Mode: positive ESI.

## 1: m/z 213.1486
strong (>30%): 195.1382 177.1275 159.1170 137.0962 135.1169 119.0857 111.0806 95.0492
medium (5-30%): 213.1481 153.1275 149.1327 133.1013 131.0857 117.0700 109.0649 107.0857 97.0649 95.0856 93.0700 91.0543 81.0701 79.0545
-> C12H21O3+; most likely C12H20O3 as [M+H]+. No structure assigned. It comes off at 498 s.
Peaks: 213.1481 C12H21O3+ precursor; 195.1382 C12H19O2+ loss of H2O; 177.1275 C12H17O+ loss of 2 H2O; 159.1170 C12H15+ loss of 3 H2O; 153.1275 C10H17O+ loss of C2H4O2; 149.1327 C11H17+ loss of CH2O2 + H2O; 137.0962 C9H13O+ loss of C3H8O2; 135.1169 C10H15+ loss of C2H6O3; 133.1013 C10H13+ loss of C2H8O3; 131.0857 C10H11+ loss of C2H10O3; 119.0857 C9H11+ loss of C3H10O3; 117.0700 C9H9+ loss of C3H12O3; 111.0806 C7H11O+ loss of C5H10O2; 109.0649 C7H9O+ loss of C5H12O2; 107.0857 C8H11+ loss of C4H10O3; 97.0649 C6H9O+ loss of C6H12O2; 95.0856 C7H11+ loss of C5H10O3; 95.0492 C6H7O+ loss of C6H14O2; 93.0700 C7H9+ loss of C5H12O3; 91.0543 C7H7+ loss of C5H14O3; 81.0701 C6H9+ loss of C6H12O3; 79.0545 C6H7+ loss of C6H14O3

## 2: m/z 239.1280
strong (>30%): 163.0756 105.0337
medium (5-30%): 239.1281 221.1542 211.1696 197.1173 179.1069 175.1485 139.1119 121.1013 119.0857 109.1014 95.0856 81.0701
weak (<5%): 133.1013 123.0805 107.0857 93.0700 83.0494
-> C13H19O4+; most likely C13H18O4 as [M+H]+. No structure assigned. It comes off at 530 s.
Peaks: 239.1281 C13H19O4+ precursor; 197.1173 C11H17O3+ loss of C2H2O; 179.1069 C11H15O2+ loss of C2H4O2; 163.0756 C10H11O2+ loss of C3H8O2; 139.1119 C9H15O+ loss of C4H4O3; 133.1013 C10H13+ loss of C3H6O4; 123.0805 C8H11O+ loss of C5H8O3; 121.1013 C9H13+ loss of C4H6O4; 119.0857 C9H11+ loss of C4H8O4; 109.1014 C8H13+ loss of C5H6O4; 107.0857 C8H11+ loss of C5H8O4; 105.0337 C7H5O+ loss of C6H14O3; 95.0856 C7H11+ loss of C6H8O4; 93.0700 C7H9+ loss of C6H10O4; 83.0494 C5H7O+ loss of C8H12O3; 81.0701 C6H9+ loss of C7H10O4

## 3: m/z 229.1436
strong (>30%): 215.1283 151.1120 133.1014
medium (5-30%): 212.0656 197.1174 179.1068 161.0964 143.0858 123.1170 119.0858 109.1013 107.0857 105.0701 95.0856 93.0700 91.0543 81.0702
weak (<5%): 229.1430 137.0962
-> C12H21O4+; most likely C12H20O4 as [M+H]+. No structure assigned. It comes off at 547 s.
Peaks: 229.1430 C12H21O4+ precursor; 215.1283 C11H19O4+ loss of CH2; 197.1174 C11H17O3+ loss of CH4O; 179.1068 C11H15O2+ loss of CH6O2; 161.0964 C11H13O+ loss of CH8O3; 151.1120 C10H15O+ loss of C2H6O3; 143.0858 C11H11+ loss of CH10O4; 137.0962 C9H13O+ loss of C3H8O3; 133.1014 C10H13+ loss of C2H8O4; 123.1170 C9H15+ loss of C3H6O4; 119.0858 C9H11+ loss of C3H10O4; 109.1013 C8H13+ loss of C4H8O4; 107.0857 C8H11+ loss of C4H10O4; 105.0701 C8H9+ loss of C4H12O4; 95.0856 C7H11+ loss of C5H10O4; 93.0700 C7H9+ loss of C5H12O4; 91.0543 C7H7+ loss of C5H14O4; 81.0702 C6H9+ loss of C6H12O4

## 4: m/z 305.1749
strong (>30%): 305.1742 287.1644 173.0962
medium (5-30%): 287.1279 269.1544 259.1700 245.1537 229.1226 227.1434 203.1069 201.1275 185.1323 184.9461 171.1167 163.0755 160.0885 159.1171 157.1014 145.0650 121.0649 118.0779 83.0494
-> The ion is C18H25O4+. It comes off at 511 s.
Peaks: 305.1742 C18H25O4+ precursor; 287.1644 C18H23O3+ loss of H2O; 269.1544 C18H21O2+ loss of 2 H2O; 259.1700 C17H23O2+ loss of CH2O2; 245.1537 C16H21O2+ loss of C2H4O2; 229.1226 C15H17O2+ loss of C3H8O2; 227.1434 C16H19O+ loss of C2H6O3; 203.1069 C13H15O2+ loss of C5H10O2; 201.1275 C14H17O+ loss of C4H8O3; 185.1323 C14H17+ loss of C4H8O4; 173.0962 C12H13O+ loss of C6H12O3; 171.1167 C13H15+ loss of C5H10O4; 163.0755 C10H11O2+ loss of C8H14O2; 160.0885 C11H12O+•; 159.1171 C12H15+ loss of C6H10O4; 157.1014 C12H13+ loss of C6H12O4; 145.0650 C10H9O+ loss of C8H16O3; 121.0649 C8H9O+ loss of C10H16O3; 118.0779 C9H10+•; 83.0494 C5H7O+

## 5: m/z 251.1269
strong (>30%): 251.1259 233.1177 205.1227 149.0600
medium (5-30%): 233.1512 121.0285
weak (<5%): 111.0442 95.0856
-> Not annotated. It comes off at 546 s.

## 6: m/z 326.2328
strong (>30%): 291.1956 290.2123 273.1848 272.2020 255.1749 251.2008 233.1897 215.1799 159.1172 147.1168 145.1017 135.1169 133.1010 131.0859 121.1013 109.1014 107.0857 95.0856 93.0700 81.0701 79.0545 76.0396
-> The ion is C18H32NO4+. It comes off at 526 s.
Peaks: 291.1956 C18H27O3+ loss of H2O + NH3; 290.2123 C18H28NO2+ loss of 2 H2O; 273.1848 C18H25O2+ loss of 2 H2O + NH3; 272.2020 C18H26NO+ loss of 3 H2O; 255.1749 C18H23O+ loss of H9NO3; 251.2008 C16H27O2+ loss of C2H5NO2; 233.1897 C16H25O+ loss of C2H7NO3; 215.1799 C16H23+ loss of C2H9NO4; 159.1172 C12H15+ loss of C6H17NO4; 147.1168 C11H15+ loss of C7H17NO4; 145.1017 C11H13+ loss of C7H19NO4; 135.1169 C10H15+ loss of C8H17NO4; 133.1010 C10H13+ loss of C8H19NO4; 131.0859 C10H11+ loss of C8H21NO4; 121.1013 C9H13+; 109.1014 C8H13+; 107.0857 C8H11+; 95.0856 C7H11+; 93.0700 C7H9+; 81.0701 C6H9+; 79.0545 C6H7+; 76.0396 C2H6NO2+

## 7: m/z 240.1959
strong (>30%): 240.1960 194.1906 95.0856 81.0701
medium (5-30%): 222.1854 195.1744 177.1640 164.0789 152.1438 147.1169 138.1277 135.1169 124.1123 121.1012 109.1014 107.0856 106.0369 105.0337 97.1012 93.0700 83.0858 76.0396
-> The ion is C14H26NO2+. It comes off at 536 s.
Peaks: 240.1960 C14H26NO2+ precursor; 222.1854 C14H24NO+ loss of H2O; 195.1744 C13H23O+ loss of CH3NO; 194.1906 C13H24N+ loss of CH2O2; 177.1640 C13H21+ loss of CH5NO2; 152.1438 C10H18N+ loss of C4H8O2; 147.1169 C11H15+ loss of C3H11NO2; 138.1277 C9H16N+ loss of C5H10O2; 135.1169 C10H15+ loss of C4H11NO2; 124.1123 C8H14N+ loss of C6H12O2; 121.1012 C9H13+ loss of C5H13NO2; 109.1014 C8H13+ loss of C6H13NO2; 107.0856 C8H11+ loss of C6H15NO2; 105.0337 C7H5O+ loss of C7H21NO; 97.1012 C7H13+ loss of C7H13NO2; 95.0856 C7H11+ loss of C7H15NO2; 93.0700 C7H9+ loss of C7H17NO2; 83.0858 C6H11+ loss of C8H15NO2; 81.0701 C6H9+ loss of C8H17NO2; 76.0396 C2H6NO2+ loss of C12H20

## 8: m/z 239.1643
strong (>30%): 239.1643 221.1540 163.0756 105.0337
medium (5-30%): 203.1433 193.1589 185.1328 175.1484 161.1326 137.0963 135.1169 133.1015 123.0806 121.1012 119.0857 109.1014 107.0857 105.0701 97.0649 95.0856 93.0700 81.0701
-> The ion is C14H23O3+. It comes off at 546 s.
Peaks: 239.1643 C14H23O3+ precursor; 221.1540 C14H21O2+ loss of H2O; 203.1433 C14H19O+ loss of 2 H2O; 193.1589 C13H21O+ loss of CH2O2; 185.1328 C14H17+ loss of 3 H2O; 175.1484 C13H19+ loss of CH2O2 + H2O; 161.1326 C12H17+ loss of C2H6O3; 137.0963 C9H13O+ loss of C5H10O2; 135.1169 C10H15+ loss of C4H8O3; 133.1015 C10H13+ loss of C4H10O3; 123.0806 C8H11O+ loss of C6H12O2; 121.1012 C9H13+ loss of C5H10O3; 119.0857 C9H11+ loss of C5H12O3; 109.1014 C8H13+ loss of C6H10O3; 107.0857 C8H11+ loss of C6H12O3; 105.0701 C8H9+ loss of C6H14O3; 105.0337 C7H5O+ loss of C7H18O2; 97.0649 C6H9O+ loss of C8H14O2; 95.0856 C7H11+ loss of C7H12O3; 93.0700 C7H9+ loss of C7H14O3; 81.0701 C6H9+ loss of C8H14O3

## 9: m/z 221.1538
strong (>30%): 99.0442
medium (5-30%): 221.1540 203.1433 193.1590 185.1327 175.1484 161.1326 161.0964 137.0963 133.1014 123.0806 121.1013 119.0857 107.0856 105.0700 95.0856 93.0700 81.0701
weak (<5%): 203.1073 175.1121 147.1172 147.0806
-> The ion is C14H21O2+. May be an in-source fragment of scan 8. It comes off at 546 s.
Peaks: 221.1540 C14H21O2+ precursor; 203.1433 C14H19O+ loss of H2O; 193.1590 C13H21O+ loss of CO; 185.1327 C14H17+ loss of 2 H2O; 175.1484 C13H19+ loss of CH2O2; 175.1121 C12H15O+ loss of C2H6O; 161.1326 C12H17+ loss of C2H4O2; 161.0964 C11H13O+ loss of C3H8O; 147.1172 C11H15+ loss of C3H6O2; 147.0806 C10H11O+ loss of C4H10O; 137.0963 C9H13O+ loss of C5H8O; 133.1014 C10H13+ loss of C4H8O2; 123.0806 C8H11O+ loss of C6H10O; 121.1013 C9H13+ loss of C5H8O2; 119.0857 C9H11+ loss of C5H10O2; 107.0856 C8H11+ loss of C6H10O2; 105.0700 C8H9+ loss of C6H12O2; 99.0442 C5H7O2+ loss of C9H14; 95.0856 C7H11+ loss of C7H10O2; 93.0700 C7H9+ loss of C7H12O2; 81.0701 C6H9+ loss of C8H12O2

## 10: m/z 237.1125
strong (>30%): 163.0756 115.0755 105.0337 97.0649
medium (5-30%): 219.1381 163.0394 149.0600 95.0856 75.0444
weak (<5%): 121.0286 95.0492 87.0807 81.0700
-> C13H17O4+; most likely C13H16O4 as [M+H]+. No structure assigned. Class: Benzene and substituted derivatives. It comes off at 547 s.
Peaks: 163.0756 C10H11O2+ loss of C3H6O2; 163.0394 C9H7O3+ loss of C4H10O; 149.0600 C9H9O2+ loss of C4H8O2; 121.0286 C7H5O2+ loss of C6H12O2; 115.0755 C6H11O2+ loss of C7H6O2; 105.0337 C7H5O+ loss of C6H12O3; 97.0649 C6H9O+ loss of C7H8O3; 95.0856 C7H11+ loss of C6H6O4; 95.0492 C6H7O+ loss of C7H10O3; 87.0807 C5H11O+ loss of C8H6O3; 81.0700 C6H9+ loss of C7H8O4; 75.0444 C3H7O2+ loss of C10H10O2

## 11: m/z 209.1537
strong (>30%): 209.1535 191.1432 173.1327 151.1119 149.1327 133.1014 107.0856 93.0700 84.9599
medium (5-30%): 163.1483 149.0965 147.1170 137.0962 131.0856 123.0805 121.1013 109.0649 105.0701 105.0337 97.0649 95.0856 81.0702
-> The ion is C13H21O2+. It comes off at 527 s.
Peaks: 209.1535 C13H21O2+ precursor; 191.1432 C13H19O+ loss of H2O; 173.1327 C13H17+ loss of 2 H2O; 163.1483 C12H19+ loss of CH2O2; 151.1119 C10H15O+ loss of C3H6O; 149.1327 C11H17+ loss of C2H4O2; 149.0965 C10H13O+ loss of C3H8O; 147.1170 C11H15+ loss of C2H6O2; 137.0962 C9H13O+ loss of C4H8O; 133.1014 C10H13+ loss of C3H8O2; 131.0856 C10H11+ loss of C3H10O2; 123.0805 C8H11O+ loss of C5H10O; 121.1013 C9H13+ loss of C4H8O2; 109.0649 C7H9O+ loss of C6H12O; 107.0856 C8H11+ loss of C5H10O2; 105.0701 C8H9+ loss of C5H12O2; 105.0337 C7H5O+ loss of C6H16O; 97.0649 C6H9O+ loss of C7H12O; 95.0856 C7H11+ loss of C6H10O2; 93.0700 C7H9+ loss of C6H12O2; 81.0702 C6H9+ loss of C7H12O2

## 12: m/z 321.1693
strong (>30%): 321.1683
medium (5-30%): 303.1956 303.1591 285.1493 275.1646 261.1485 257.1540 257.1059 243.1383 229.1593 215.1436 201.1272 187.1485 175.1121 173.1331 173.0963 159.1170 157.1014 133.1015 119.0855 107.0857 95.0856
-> The ion is C18H25O5+. It comes off at 508 s.
Peaks: 321.1683 C18H25O5+ precursor; 303.1591 C18H23O4+ loss of H2O; 285.1493 C18H21O3+ loss of 2 H2O; 275.1646 C17H23O3+ loss of CH2O2; 261.1485 C16H21O3+ loss of C2H4O2; 257.1540 C17H21O2+ loss of CH2O2 + H2O; 243.1383 C16H19O2+ loss of C2H6O3; 229.1593 C16H21O+ loss of C2H4O4; 215.1436 C15H19O+ loss of C3H6O4; 201.1272 C14H17O+ loss of C4H8O4; 187.1485 C14H19+ loss of C4H6O5; 175.1121 C12H15O+ loss of C6H10O4; 173.1331 C13H17+ loss of C5H8O5; 173.0963 C12H13O+ loss of C6H12O4; 159.1170 C12H15+ loss of C6H10O5; 157.1014 C12H13+ loss of C6H12O5; 133.1015 C10H13+ loss of C8H12O5; 119.0855 C9H11+; 107.0857 C8H11+; 95.0856 C7H11+

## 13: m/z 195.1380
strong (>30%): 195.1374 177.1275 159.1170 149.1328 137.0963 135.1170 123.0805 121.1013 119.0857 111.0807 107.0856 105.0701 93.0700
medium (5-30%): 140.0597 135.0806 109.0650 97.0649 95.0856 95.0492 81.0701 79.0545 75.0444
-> The ion is C12H19O2+. It comes off at 508 s.
Peaks: 195.1374 C12H19O2+ precursor; 177.1275 C12H17O+ loss of H2O; 159.1170 C12H15+ loss of 2 H2O; 149.1328 C11H17+ loss of CH2O2; 137.0963 C9H13O+ loss of C3H6O; 135.1170 C10H15+ loss of C2H4O2; 135.0806 C9H11O+ loss of C3H8O; 123.0805 C8H11O+ loss of C4H8O; 121.1013 C9H13+ loss of C3H6O2; 119.0857 C9H11+ loss of C3H8O2; 111.0807 C7H11O+ loss of C5H8O; 109.0650 C7H9O+ loss of C5H10O; 107.0856 C8H11+ loss of C4H8O2; 105.0701 C8H9+ loss of C4H10O2; 97.0649 C6H9O+ loss of C6H10O; 95.0856 C7H11+ loss of C5H8O2; 95.0492 C6H7O+ loss of C6H12O; 93.0700 C7H9+ loss of C5H10O2; 81.0701 C6H9+ loss of C6H10O2; 79.0545 C6H7+ loss of C6H12O2; 75.0444 C3H7O2+ loss of C9H12

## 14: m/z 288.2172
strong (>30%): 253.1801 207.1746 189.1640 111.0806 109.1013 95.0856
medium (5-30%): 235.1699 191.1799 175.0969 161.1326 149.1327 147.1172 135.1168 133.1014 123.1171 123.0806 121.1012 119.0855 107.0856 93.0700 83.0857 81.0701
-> The ion is C15H30NO4+. It comes off at 525 s.
Peaks: 253.1801 C15H25O3+ loss of H2O + NH3; 235.1699 C15H23O2+ loss of 2 H2O + NH3; 207.1746 C14H23O+ loss of CH7NO3; 191.1799 C14H23+ loss of CH7NO4; 189.1640 C14H21+ loss of CH9NO4; 175.0969 C8H15O4+ loss of C7H15N; 161.1326 C12H17+ loss of C3H13NO4; 149.1327 C11H17+ loss of C4H13NO4; 147.1172 C11H15+ loss of C4H15NO4; 135.1168 C10H15+ loss of C5H15NO4; 133.1014 C10H13+ loss of C5H17NO4; 123.1171 C9H15+ loss of C6H15NO4; 123.0806 C8H11O+ loss of C7H19NO3; 121.1012 C9H13+ loss of C6H17NO4; 119.0855 C9H11+ loss of C6H19NO4; 111.0806 C7H11O+ loss of C8H19NO3; 109.1013 C8H13+ loss of C7H17NO4; 107.0856 C8H11+ loss of C7H19NO4; 95.0856 C7H11+ loss of C8H19NO4; 93.0700 C7H9+ loss of C8H21NO4; 83.0857 C6H11+; 81.0701 C6H9+

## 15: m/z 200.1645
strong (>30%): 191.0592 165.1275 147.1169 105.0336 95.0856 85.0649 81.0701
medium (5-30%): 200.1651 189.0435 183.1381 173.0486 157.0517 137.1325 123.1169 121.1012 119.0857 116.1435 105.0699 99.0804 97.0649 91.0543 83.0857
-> The ion is C11H22NO2+. It comes off at 517 s.
Peaks: 200.1651 C11H22NO2+ precursor; 183.1381 C11H19O2+ loss of NH3; 165.1275 C11H17O+ loss of H2O + NH3; 147.1169 C11H15+ loss of 2 H2O + NH3; 137.1325 C10H17+ loss of CH5NO2; 123.1169 C9H15+ loss of C2H7NO2; 121.1012 C9H13+ loss of C2H9NO2; 119.0857 C9H11+ loss of C2H11NO2; 116.1435 C7H18N+ loss of C4H4O2; 105.0699 C8H9+ loss of C3H13NO2; 99.0804 C6H11O+ loss of C5H11NO; 97.0649 C6H9O+ loss of C5H13NO; 95.0856 C7H11+ loss of C4H11NO2; 91.0543 C7H7+ loss of C4H15NO2; 85.0649 C5H9O+ loss of C6H13NO; 83.0857 C6H11+ loss of C5H11NO2; 81.0701 C6H9+ loss of C5H13NO2

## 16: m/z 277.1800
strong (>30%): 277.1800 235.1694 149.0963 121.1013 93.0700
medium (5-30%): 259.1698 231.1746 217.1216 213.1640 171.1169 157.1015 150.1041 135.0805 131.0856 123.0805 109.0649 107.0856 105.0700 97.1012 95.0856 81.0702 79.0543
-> The ion is C17H25O3+. It comes off at 539 s.
Peaks: 277.1800 C17H25O3+ precursor; 259.1698 C17H23O2+ loss of H2O; 235.1694 C15H23O2+ loss of C2H2O; 231.1746 C16H23O+ loss of CH2O2; 217.1216 C14H17O2+ loss of C3H8O; 213.1640 C16H21+ loss of CH2O2 + H2O; 171.1169 C13H15+ loss of C4H10O3; 157.1015 C12H13+ loss of C5H12O3; 149.0963 C10H13O+ loss of C7H12O2; 135.0805 C9H11O+ loss of C8H14O2; 131.0856 C10H11+ loss of C7H14O3; 123.0805 C8H11O+ loss of C9H14O2; 121.1013 C9H13+ loss of C8H12O3; 109.0649 C7H9O+ loss of C10H16O2; 107.0856 C8H11+ loss of C9H14O3; 105.0700 C8H9+ loss of C9H16O3; 97.1012 C7H13+ loss of C10H12O3; 95.0856 C7H11+ loss of C10H14O3; 93.0700 C7H9+ loss of C10H16O3; 81.0702 C6H9+ loss of C11H16O3; 79.0543 C6H7+ loss of C11H18O3

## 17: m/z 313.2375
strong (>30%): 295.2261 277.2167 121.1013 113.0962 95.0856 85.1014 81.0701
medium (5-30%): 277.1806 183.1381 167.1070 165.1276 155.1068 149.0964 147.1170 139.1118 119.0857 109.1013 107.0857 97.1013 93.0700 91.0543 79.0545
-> The ion is C18H33O4+. It comes off at 545 s.
Peaks: 295.2261 C18H31O3+ loss of H2O; 277.2167 C18H29O2+ loss of 2 H2O; 183.1381 C11H19O2+ loss of C7H14O2; 167.1070 C10H15O2+ loss of C8H18O2; 165.1276 C11H17O+ loss of C7H16O3; 155.1068 C9H15O2+ loss of C9H18O2; 149.0964 C10H13O+ loss of C8H20O3; 147.1170 C11H15+ loss of C7H18O4; 139.1118 C9H15O+ loss of C9H18O3; 121.1013 C9H13+ loss of C9H20O4; 119.0857 C9H11+ loss of C9H22O4; 113.0962 C7H13O+; 109.1013 C8H13+; 107.0857 C8H11+; 97.1013 C7H13+; 95.0856 C7H11+; 93.0700 C7H9+; 91.0543 C7H7+; 85.1014 C6H13+; 81.0701 C6H9+; 79.0545 C6H7+
Ranked candidates for C18H32O4 [M+H]+: 0.13 10,12-dioxooctadecanoic acid, CCCCCCC(=O)CC(=O)CCCCCCCCC(=O)O; 0.87 none of these

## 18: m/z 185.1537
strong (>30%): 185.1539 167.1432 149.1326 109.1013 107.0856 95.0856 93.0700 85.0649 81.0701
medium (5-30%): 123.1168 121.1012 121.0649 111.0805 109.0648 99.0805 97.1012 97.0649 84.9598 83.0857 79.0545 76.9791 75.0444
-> C11H21O2+; most likely C11H20O2 as [M+H]+. No structure assigned. It comes off at 541 s.
Peaks: 185.1539 C11H21O2+ precursor; 167.1432 C11H19O+ loss of H2O; 149.1326 C11H17+ loss of 2 H2O; 123.1168 C9H15+ loss of C2H6O2; 121.1012 C9H13+ loss of C2H8O2; 111.0805 C7H11O+ loss of C4H10O; 109.1013 C8H13+ loss of C3H8O2; 107.0856 C8H11+ loss of C3H10O2; 99.0805 C6H11O+ loss of C5H10O; 97.1012 C7H13+ loss of C4H8O2; 97.0649 C6H9O+ loss of C5H12O; 95.0856 C7H11+ loss of C4H10O2; 93.0700 C7H9+ loss of C4H12O2; 85.0649 C5H9O+ loss of C6H12O; 83.0857 C6H11+ loss of C5H10O2; 81.0701 C6H9+ loss of C5H12O2; 79.0545 C6H7+ loss of C5H14O2; 75.0444 C3H7O2+ loss of C8H14

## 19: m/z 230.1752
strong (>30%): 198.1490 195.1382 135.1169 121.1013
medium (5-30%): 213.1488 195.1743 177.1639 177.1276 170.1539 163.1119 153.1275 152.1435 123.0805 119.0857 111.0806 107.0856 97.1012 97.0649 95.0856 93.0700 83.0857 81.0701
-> The ion is C12H24NO3+. It comes off at 507 s.
Peaks: 213.1488 C12H21O3+ loss of NH3; 198.1490 C11H20NO2+ loss of CH4O; 195.1382 C12H19O2+ loss of H2O + NH3; 177.1276 C12H17O+ loss of 2 H2O + NH3; 170.1539 C10H20NO+ loss of C2H4O2; 163.1119 C11H15O+ loss of CH9NO2; 153.1275 C10H17O+ loss of C2H7NO2; 152.1435 C10H18N+ loss of C2H6O3; 135.1169 C10H15+ loss of C2H9NO3; 123.0805 C8H11O+ loss of C4H13NO2; 121.1013 C9H13+ loss of C3H11NO3; 119.0857 C9H11+ loss of C3H13NO3; 111.0806 C7H11O+ loss of C5H13NO2; 107.0856 C8H11+ loss of C4H13NO3; 97.1012 C7H13+ loss of C5H11NO3; 97.0649 C6H9O+ loss of C6H15NO2; 95.0856 C7H11+ loss of C5H13NO3; 93.0700 C7H9+ loss of C5H15NO3; 83.0857 C6H11+ loss of C6H13NO3; 81.0701 C6H9+ loss of C6H15NO3

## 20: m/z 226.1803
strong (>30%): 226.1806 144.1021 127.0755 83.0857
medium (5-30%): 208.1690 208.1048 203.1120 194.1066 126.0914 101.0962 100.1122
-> C13H24NO2+; most likely C13H23NO2 as [M+H]+. No structure assigned. It comes off at 534 s.
Peaks: 226.1806 C13H24NO2+ precursor; 208.1690 C13H22NO+ loss of H2O; 144.1021 C7H14NO2+ loss of C6H10; 127.0755 C7H11O2+ loss of C6H13N; 126.0914 C7H12NO+ loss of C6H12O; 101.0962 C6H13O+ loss of C7H11NO; 100.1122 C6H14N+ loss of C7H10O2; 83.0857 C6H11+ loss of C7H13NO2

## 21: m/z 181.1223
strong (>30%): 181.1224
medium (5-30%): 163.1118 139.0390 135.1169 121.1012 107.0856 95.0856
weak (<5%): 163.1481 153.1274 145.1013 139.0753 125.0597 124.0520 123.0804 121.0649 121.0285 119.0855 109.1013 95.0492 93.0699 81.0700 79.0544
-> Level 2: Dihydroactinidiolide | C11H16O2 | [M+H]+ | CC1(C)CCCC2(C)OC(=O)C=C12. It comes off at 542 s.
Peaks: 181.1224 C11H17O2+ precursor; 163.1118 C11H15O+ loss of H2O; 153.1274 C10H17O+ loss of CO; 145.1013 C11H13+ loss of 2 H2O; 139.0753 C8H11O2+ loss of C3H6; 135.1169 C10H15+ loss of CH2O2; 125.0597 C7H9O2+ loss of C4H8; 123.0804 C8H11O+ loss of C3H6O; 121.1012 C9H13+ loss of C2H4O2; 121.0649 C8H9O+ loss of C3H8O; 119.0855 C9H11+ loss of C2H6O2; 109.1013 C8H13+ loss of C3H4O2; 107.0856 C8H11+ loss of C3H6O2; 95.0856 C7H11+ loss of C4H6O2; 93.0699 C7H9+ loss of C4H8O2; 81.0700 C6H9+ loss of C5H8O2; 79.0544 C6H7+ loss of C5H10O2

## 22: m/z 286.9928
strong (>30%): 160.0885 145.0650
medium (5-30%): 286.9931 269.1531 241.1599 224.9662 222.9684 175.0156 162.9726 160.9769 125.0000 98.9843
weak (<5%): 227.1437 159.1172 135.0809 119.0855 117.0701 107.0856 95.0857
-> No confident match or formula. It comes off at 507 s.

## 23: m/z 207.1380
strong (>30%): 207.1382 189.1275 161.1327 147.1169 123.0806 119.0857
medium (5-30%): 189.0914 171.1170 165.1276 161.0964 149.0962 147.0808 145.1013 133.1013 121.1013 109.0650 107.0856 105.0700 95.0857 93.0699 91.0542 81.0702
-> The ion is C13H19O2+. It comes off at 502 s.
Peaks: 207.1382 C13H19O2+ precursor; 189.1275 C13H17O+ loss of H2O; 171.1170 C13H15+ loss of 2 H2O; 165.1276 C11H17O+ loss of C2H2O; 161.1327 C12H17+ loss of CH2O2; 161.0964 C11H13O+ loss of C2H6O; 149.0962 C10H13O+ loss of C3H6O; 147.1169 C11H15+ loss of C2H4O2; 147.0808 C10H11O+ loss of C3H8O; 145.1013 C11H13+ loss of C2H6O2; 133.1013 C10H13+ loss of C3H6O2; 123.0806 C8H11O+ loss of C5H8O; 121.1013 C9H13+ loss of C4H6O2; 119.0857 C9H11+ loss of C4H8O2; 109.0650 C7H9O+ loss of C6H10O; 107.0856 C8H11+ loss of C5H8O2; 105.0700 C8H9+ loss of C5H10O2; 95.0857 C7H11+ loss of C6H8O2; 93.0699 C7H9+ loss of C6H10O2; 91.0542 C7H7+ loss of C6H12O2; 81.0702 C6H9+ loss of C7H10O2

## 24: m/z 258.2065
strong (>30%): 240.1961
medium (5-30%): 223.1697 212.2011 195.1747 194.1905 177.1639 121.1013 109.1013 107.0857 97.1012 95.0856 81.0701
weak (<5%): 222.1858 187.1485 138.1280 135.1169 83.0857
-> C14H28NO3+; most likely C14H27NO3 as [M+H]+. No structure assigned. It comes off at 537 s.
Peaks: 240.1961 C14H26NO2+ loss of H2O; 223.1697 C14H23O2+ loss of H2O + NH3; 222.1858 C14H24NO+ loss of 2 H2O; 212.2011 C13H26NO+ loss of CH2O2; 195.1747 C13H23O+ loss of CH5NO2; 194.1905 C13H24N+ loss of CH2O2 + H2O; 187.1485 C14H19+ loss of H9NO3; 177.1639 C13H21+ loss of CH7NO3; 138.1280 C9H16N+ loss of C5H12O3; 135.1169 C10H15+ loss of C4H13NO3; 121.1013 C9H13+ loss of C5H15NO3; 109.1013 C8H13+ loss of C6H15NO3; 107.0857 C8H11+ loss of C6H17NO3; 97.1012 C7H13+ loss of C7H15NO3; 95.0856 C7H11+ loss of C7H17NO3; 83.0857 C6H11+ loss of C8H17NO3; 81.0701 C6H9+ loss of C8H19NO3
Ranked candidates for C14H27NO3 [M+H]+: 0.12 14-amino-14-oxotetradecanoic acid, NC(=O)CCCCCCCCCCCCC(=O)O (in silico); 0.06 14-amino-7-oxotetradecanoic acid, NCCCCCCCC(=O)CCCCCC(=O)O; 0.82 none of these

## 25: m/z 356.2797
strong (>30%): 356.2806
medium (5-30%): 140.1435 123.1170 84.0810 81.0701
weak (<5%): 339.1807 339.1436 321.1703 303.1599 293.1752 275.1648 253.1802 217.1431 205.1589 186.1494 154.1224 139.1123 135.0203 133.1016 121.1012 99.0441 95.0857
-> C20H38NO4+; most likely C20H37NO4 as [M+H]+. No structure assigned. It comes off at 506 s.
Peaks: 356.2806 C20H38NO4+ precursor; 253.1802 C15H25O3+ loss of C5H13NO; 217.1431 C11H21O4+ loss of C9H17N; 186.1494 C10H20NO2+ loss of C10H18O2; 154.1224 C9H16NO+; 140.1435 C9H18N+; 139.1123 C9H15O+; 133.1016 C10H13+; 123.1170 C9H15+; 121.1012 C9H13+; 99.0441 C5H7O2+; 95.0857 C7H11+; 84.0810 C5H10N+; 81.0701 C6H9+

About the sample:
Acquired on: Q Exactive
Study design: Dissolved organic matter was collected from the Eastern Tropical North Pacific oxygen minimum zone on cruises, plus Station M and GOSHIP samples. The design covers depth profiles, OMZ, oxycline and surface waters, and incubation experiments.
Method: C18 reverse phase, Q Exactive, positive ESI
Run type: blank
Project: Lab ETNP 2017 and 2018
Accession: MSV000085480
